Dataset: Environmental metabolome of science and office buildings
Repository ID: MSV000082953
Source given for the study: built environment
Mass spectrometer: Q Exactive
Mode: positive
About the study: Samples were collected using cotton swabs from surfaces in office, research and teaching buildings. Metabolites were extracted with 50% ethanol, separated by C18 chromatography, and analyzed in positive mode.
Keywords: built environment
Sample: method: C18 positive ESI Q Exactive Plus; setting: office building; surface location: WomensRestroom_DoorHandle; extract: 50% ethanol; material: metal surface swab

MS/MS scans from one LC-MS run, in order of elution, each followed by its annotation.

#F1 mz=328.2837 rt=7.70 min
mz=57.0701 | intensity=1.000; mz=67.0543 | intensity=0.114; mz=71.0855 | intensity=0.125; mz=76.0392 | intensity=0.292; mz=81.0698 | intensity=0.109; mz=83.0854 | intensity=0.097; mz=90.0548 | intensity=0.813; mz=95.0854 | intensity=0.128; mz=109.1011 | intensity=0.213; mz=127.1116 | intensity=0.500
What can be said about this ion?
Likely formula C19H37NO3 ([M+H]+, ion C19H38NO3+).
Annotated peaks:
  m/z 57.0701 C4H9+
  m/z 67.0543 C5H7+
  m/z 71.0855 C5H11+
  m/z 76.0392 C2H6NO2+
  m/z 81.0698 C6H9+
  m/z 83.0854 C6H11+
  m/z 90.0548 C3H8NO2+
  m/z 95.0854 C7H11+
  m/z 109.1011 C8H13+
  m/z 127.1116 C8H15O+

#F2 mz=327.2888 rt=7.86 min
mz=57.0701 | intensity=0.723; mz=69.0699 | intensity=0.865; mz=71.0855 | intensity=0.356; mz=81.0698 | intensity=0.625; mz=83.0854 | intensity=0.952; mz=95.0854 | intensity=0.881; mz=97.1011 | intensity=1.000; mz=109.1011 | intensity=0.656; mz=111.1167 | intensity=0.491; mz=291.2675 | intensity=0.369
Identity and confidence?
Ion formula C20H39O3+; adduct and structure open.
Annotated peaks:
  m/z 57.0701 C4H9+
  m/z 69.0699 C5H9+
  m/z 71.0855 C5H11+
  m/z 81.0698 C6H9+
  m/z 83.0854 C6H11+
  m/z 95.0854 C7H11+
  m/z 97.1011 C7H13+
  m/z 109.1011 C8H13+
  m/z 111.1167 C8H15+
  m/z 291.2675 C20H35O+ loss of 2 H2O

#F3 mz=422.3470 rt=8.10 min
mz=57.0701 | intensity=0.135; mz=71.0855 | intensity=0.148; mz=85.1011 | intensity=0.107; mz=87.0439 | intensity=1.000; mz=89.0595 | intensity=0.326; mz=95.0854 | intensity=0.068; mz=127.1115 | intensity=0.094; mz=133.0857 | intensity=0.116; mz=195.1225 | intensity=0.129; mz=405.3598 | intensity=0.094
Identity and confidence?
Likely formula C22H44O6 ([M+NH4]+, ion C22H48NO6+).
Annotated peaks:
  m/z 57.0701 C4H9+
  m/z 71.0855 C5H11+
  m/z 85.1011 C6H13+
  m/z 87.0439 C4H7O2+
  m/z 95.0854 C7H11+
  m/z 127.1115 C8H15O+
  m/z 195.1225 C8H19O5+

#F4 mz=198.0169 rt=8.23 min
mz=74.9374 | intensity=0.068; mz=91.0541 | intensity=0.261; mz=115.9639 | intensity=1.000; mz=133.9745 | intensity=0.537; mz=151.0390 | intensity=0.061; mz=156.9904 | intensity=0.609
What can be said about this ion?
Unknown.

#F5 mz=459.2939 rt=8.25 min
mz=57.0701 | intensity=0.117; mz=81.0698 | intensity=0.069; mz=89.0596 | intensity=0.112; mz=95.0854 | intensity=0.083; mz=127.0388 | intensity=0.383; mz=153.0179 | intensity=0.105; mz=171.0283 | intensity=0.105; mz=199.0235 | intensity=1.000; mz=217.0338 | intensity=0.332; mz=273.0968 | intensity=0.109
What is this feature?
Likely formula C24H42O8 ([M+H]+, ion C24H43O8+).
Chance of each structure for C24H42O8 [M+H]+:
  tetrabutyl butane-1,2,3,4-tetracarboxylate, CCCCOC(=O)CC(C(=O)OCCCC)C(CC(=O)OCCCC)C(=O)OCCCC, p=37%
  tetrakis(2-methylpropyl) butane-1,2,3,4-tetracarboxylate, CC(C)COC(=O)CC(C(=O)OCC(C)C)C(CC(=O)OCC(C)C)C(=O)OCC(C)C, p=13%
  tetrabutan-2-yl butane-1,2,3,4-tetracarboxylate, CCC(C)OC(=O)CC(C(=O)OC(C)CC)C(CC(=O)OC(C)CC)C(=O)OC(C)CC, p=4%
  tetratert-butyl butane-1,2,3,4-tetracarboxylate, CC(C)(C)OC(=O)CC(C(=O)OC(C)(C)C)C(CC(=O)OC(C)(C)C)C(=O)OC(C)(C)C, p=3%
  none of these, p=43%
Annotated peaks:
  m/z 57.0701 C4H9+
  m/z 81.0698 C6H9+
  m/z 89.0596 C4H9O2+
  m/z 95.0854 C7H11+
  m/z 127.0388 C6H7O3+
  m/z 153.0179 C7H5O4+
  m/z 171.0283 C7H7O5+
  m/z 199.0235 C8H7O6+
  m/z 217.0338 C8H9O7+
  m/z 273.0968 C12H17O7+ loss of C12H26O

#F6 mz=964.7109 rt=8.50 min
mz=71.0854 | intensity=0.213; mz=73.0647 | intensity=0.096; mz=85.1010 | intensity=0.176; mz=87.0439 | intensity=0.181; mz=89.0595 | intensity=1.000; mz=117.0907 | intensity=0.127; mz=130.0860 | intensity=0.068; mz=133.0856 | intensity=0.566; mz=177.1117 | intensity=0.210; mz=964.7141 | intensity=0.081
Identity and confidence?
Likely formula C48H98O17 ([M+NH4]+, ion C48H102NO17+).
Chance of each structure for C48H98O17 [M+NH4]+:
  CCCCCCCCCCCCCCCCOCCOCCOCCOCCOCCOCCOCCOCCOCCOCCOCCOCCOCCOCCOCCOCCO, p=30%
  none of these, p=70%
Annotated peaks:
  m/z 71.0854 C5H11+
  m/z 73.0647 C4H9O+
  m/z 85.1010 C6H13+
  m/z 87.0439 C4H7O2+
  m/z 89.0595 C4H9O2+
  m/z 117.0907 C6H13O2+
  m/z 133.0856 C6H13O3+
  m/z 177.1117 C8H17O4+
  m/z 964.7141 C48H102NO17+ (precursor)

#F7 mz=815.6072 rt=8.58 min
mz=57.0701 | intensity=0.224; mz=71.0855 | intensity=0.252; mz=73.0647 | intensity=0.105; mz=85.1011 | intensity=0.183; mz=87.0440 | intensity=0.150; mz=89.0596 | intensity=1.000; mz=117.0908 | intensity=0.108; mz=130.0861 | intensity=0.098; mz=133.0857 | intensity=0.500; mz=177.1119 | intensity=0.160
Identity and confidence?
Ion formula C42H87O14+; adduct and structure open. Another ion of the same compound would help confirm this.
Annotated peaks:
  m/z 57.0701 C4H9+
  m/z 71.0855 C5H11+
  m/z 73.0647 C4H9O+
  m/z 85.1011 C6H13+
  m/z 87.0440 C4H7O2+
  m/z 89.0596 C4H9O2+
  m/z 117.0908 C6H13O2+
  m/z 133.0857 C6H13O3+
  m/z 177.1119 C8H17O4+

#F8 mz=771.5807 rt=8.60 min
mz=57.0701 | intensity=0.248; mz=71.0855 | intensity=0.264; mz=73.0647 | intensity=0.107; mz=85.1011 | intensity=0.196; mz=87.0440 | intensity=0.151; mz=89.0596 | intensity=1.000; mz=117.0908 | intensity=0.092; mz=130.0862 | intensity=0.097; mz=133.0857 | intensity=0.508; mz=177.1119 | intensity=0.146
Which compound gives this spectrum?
Ion formula C40H83O13+; adduct and structure open. Class: Organooxygen compounds.
Annotated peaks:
  m/z 57.0701 C4H9+
  m/z 71.0855 C5H11+
  m/z 73.0647 C4H9O+
  m/z 85.1011 C6H13+
  m/z 87.0440 C4H7O2+
  m/z 89.0596 C4H9O2+
  m/z 117.0908 C6H13O2+
  m/z 133.0857 C6H13O3+
  m/z 177.1119 C8H17O4+
